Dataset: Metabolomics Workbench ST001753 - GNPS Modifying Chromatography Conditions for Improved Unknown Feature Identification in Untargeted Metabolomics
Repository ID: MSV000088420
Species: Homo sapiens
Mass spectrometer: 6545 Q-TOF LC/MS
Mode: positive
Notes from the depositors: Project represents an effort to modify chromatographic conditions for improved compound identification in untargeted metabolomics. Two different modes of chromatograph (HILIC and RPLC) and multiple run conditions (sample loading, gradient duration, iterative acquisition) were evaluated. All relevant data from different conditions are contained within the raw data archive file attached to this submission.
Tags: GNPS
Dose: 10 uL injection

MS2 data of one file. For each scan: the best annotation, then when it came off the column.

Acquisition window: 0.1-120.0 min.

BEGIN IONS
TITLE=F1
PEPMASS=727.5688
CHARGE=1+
86.0968 6 C5H12N+
184.0725 100
185.0757 3
337.2714 11
364.2640 3
543.4802 4
586.5250 4
587.5363 7
668.4854 9
727.5684 50 C41H80N2O6P+ precursor
END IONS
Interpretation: Likely formula C41H79N2O6P ([M+H]+, ion C41H80N2O6P+). Estimated probability 0.90. Retention 7.14 min.

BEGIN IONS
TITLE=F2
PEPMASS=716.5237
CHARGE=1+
184.0728 100
185.0771 6
503.2998 3
527.3336 3
575.5007 36 C37H67O4+
576.5026 8
699.5707 3
END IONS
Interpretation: Ion formula C39H75NO8P+; adduct and structure open. Estimated probability 1.00. Retention 7.98 min.

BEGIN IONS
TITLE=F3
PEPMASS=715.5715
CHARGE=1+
60.0831 9
76.0762 5 C3H10NO+
104.1060 7 C5H14NO+
151.1462 4
184.0734 100
436.2762 6
456.2597 4
574.4826 6
575.5040 41
715.5719 30 C40H80N2O6P+ precursor
END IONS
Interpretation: SM 35:2;O2, C40H79N2O6P, [M+H]+; sphingomyelin by its class-specific fragments. Retention 5.64 min.

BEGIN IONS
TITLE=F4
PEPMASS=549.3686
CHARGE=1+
57.0345 5
104.1066 36 C5H14NO+
105.1127 11
165.0877 9
184.0724 100
185.0733 7
283.1160 8
531.3479 10
531.3724 6
549.3697 32 C27H54N2O7P+ precursor
END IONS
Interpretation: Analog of LPC 18:2; mass difference +29.0265, +CH3N. That gives C27H53N2O7P ([M+H]+). The link is tentative. Retention 6.41 min.

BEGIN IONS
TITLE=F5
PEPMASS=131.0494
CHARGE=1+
77.0383 28 C6H5+ (C3H2O lost)
102.0439 10
103.0540 100 C8H7+ (CO lost)
103.0970 2
END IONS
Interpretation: Likely formula C9H6O ([M+H]+, ion C9H7O+). Estimated probability 0.96. Retention 17.99 min.
Possible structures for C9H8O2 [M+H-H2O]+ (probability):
- Cinnamic acid, O=C(O)C=Cc1ccccc1, p=19%
- none of these, p=81%

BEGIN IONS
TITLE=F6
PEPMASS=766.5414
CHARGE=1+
69.0692 4
184.0734 21
217.1935 3
356.2906 4
361.2685 4
625.4460 4
625.5179 100 C41H69O4+
626.5225 31
708.4677 5
766.5522 20
END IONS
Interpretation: Ion formula C43H77NO8P+; adduct and structure open. Estimated probability 1.00. Retention 6.52 min.

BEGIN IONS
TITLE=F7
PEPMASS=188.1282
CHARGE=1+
58.0651 63 C3H8N+
114.0909 28 C6H12NO+ (C3H6O2 lost)
118.0642 11 C8H8N+ (CH10O3 lost)
128.0567 2
143.0712 42 C7H11O3+ (C2H7N lost)
143.1150 1
146.0597 25
170.1156 9
188.1279 100 C9H18NO3+ precursor
END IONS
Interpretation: Tentative composition C9H18NO3+. Estimated probability 0.86. Retention 17.66 min.

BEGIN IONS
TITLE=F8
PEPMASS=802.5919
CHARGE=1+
86.0951 3
184.0728 100
185.0755 9
186.0774 2
784.5856 6 C44H83NO8P+ (H2O lost)
784.6768 2
802.5942 24 C44H85NO9P+ precursor
END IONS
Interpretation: Lipid PC 36:2;O (C44H84NO9P, [M+H]+); chains and positions are not fixed. Estimated probability 0.92. Retention 6.40 min.

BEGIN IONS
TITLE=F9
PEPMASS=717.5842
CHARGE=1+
86.0969 8 C5H12N+
184.0728 100
185.0780 5
250.2511 2
519.4837 2
576.5046 11
577.5079 2
700.5848 3
717.5773 16
END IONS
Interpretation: Likely formula C40H81N2O6P ([M+H]+, ion C40H82N2O6P+). Estimated probability 0.98. Retention 2.37 min.

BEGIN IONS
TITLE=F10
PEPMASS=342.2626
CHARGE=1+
45.0432 10
60.0818 9 C3H10N+
82.0756 10
83.0113 11
85.0281 100 C4H5O2+
181.1579 14 C12H21O+
191.1391 7
212.2005 9 C13H26NO+
256.2619 6 C16H34NO+ (C3H2O3 lost)
342.2637 12 C19H36NO4+ precursor
END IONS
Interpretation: Ion formula C19H36NO4+; adduct and structure open. Class: Fatty Acyls. Estimated probability 0.98. Retention 1.60 min.

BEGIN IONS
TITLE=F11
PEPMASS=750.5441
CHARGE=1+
184.0730 68
361.2754 100
364.2581 45 C18H39NO4P+
387.2864 32 C25H39O3+
390.2758 82
391.2771 19
392.2942 19
484.2826 17 C25H43NO6P+
609.5267 58 C41H69O3+
750.5451 60 C43H77NO7P+ precursor
END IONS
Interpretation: Ion formula C43H77NO7P+; adduct and structure open. Estimated probability 1.00. Retention 5.49 min.

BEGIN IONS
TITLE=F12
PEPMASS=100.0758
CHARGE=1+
43.0174 34 C2H3O+ (C3H7N lost)
44.0134 17 CH2NO+ (C4H8 lost)
44.0502 100 C2H6N+ (C3H4O lost)
55.0543 88 C4H7+ (CH3NO lost)
56.0491 14 C3H6N+ (C2H4O lost)
58.0265 28
72.0811 88 C4H10N+ (CO lost)
72.9061 7
82.0633 18
100.0745 82 C5H10NO+ precursor
END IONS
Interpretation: Ion formula C5H10NO+; adduct and structure open. Estimated probability 1.00. Retention 2.11 min.

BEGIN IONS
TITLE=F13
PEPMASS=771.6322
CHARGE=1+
184.0731 100
185.0782 5
337.2721 6 C21H37O3+
630.5547 5 C37H77NO4P+
753.5137 2
754.5411 11
771.6288 21 C44H88N2O6P+ precursor
END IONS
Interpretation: Lipid SM 39:2;O2 (C44H87N2O6P, [M+H]+); chains and positions are not fixed. Estimated probability 0.92. Retention 5.39 min.

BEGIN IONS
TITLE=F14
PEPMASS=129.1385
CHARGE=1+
52.9471 6
55.9341 7
58.0645 8 C3H8N+ (C4H9N lost)
72.0808 100 C4H10N+ (C3H7N lost)
96.9604 14
129.1398 22 C7H17N2+ precursor
END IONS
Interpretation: Likely formula C7H16N2 ([M+H]+, ion C7H17N2+). Estimated probability 0.96. Retention 6.27 min.
Possible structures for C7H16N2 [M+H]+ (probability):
- 3-imino-N-propan-2-ylbutan-1-amine, CC(=N)CCNC(C)C, p=12%
- 3-imino-N-propylbutan-1-amine, CCCNCCC(C)=N, p=4%
- none of these, p=84%

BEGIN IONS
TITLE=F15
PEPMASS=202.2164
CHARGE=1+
58.0633 6
72.0795 10 C4H10N+
86.0969 6 C5H12N+
100.1110 14 C6H14N+
102.0879 13
105.0015 8
142.1583 100 C9H20N+ (C3H8O lost)
146.1511 4
202.2156 13 C12H28NO+ precursor
END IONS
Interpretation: Likely formula C12H27NO ([M+H]+, ion C12H28NO+). Estimated probability 0.92. Retention 72.46 min.
Possible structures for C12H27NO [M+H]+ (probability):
- 4-(dibutylamino)butan-2-ol, CCCCN(CCCC)CCC(C)O (in silico), p=11%
- none of these, p=89%

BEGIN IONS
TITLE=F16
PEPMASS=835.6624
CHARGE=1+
56.0492 3 C3H6N+
71.0716 3
86.0950 2
184.0728 30
493.4837 2
652.6016 9
776.5917 11 C44H84NNaO6P+ (C3H9N lost)
811.3920 3
817.6465 4
835.6642 100 C47H93N2NaO6P+ precursor
END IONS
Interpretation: Ion formula C47H93N2NaO6P+; adduct and structure open. Estimated probability 0.95. Retention 9.45 min.
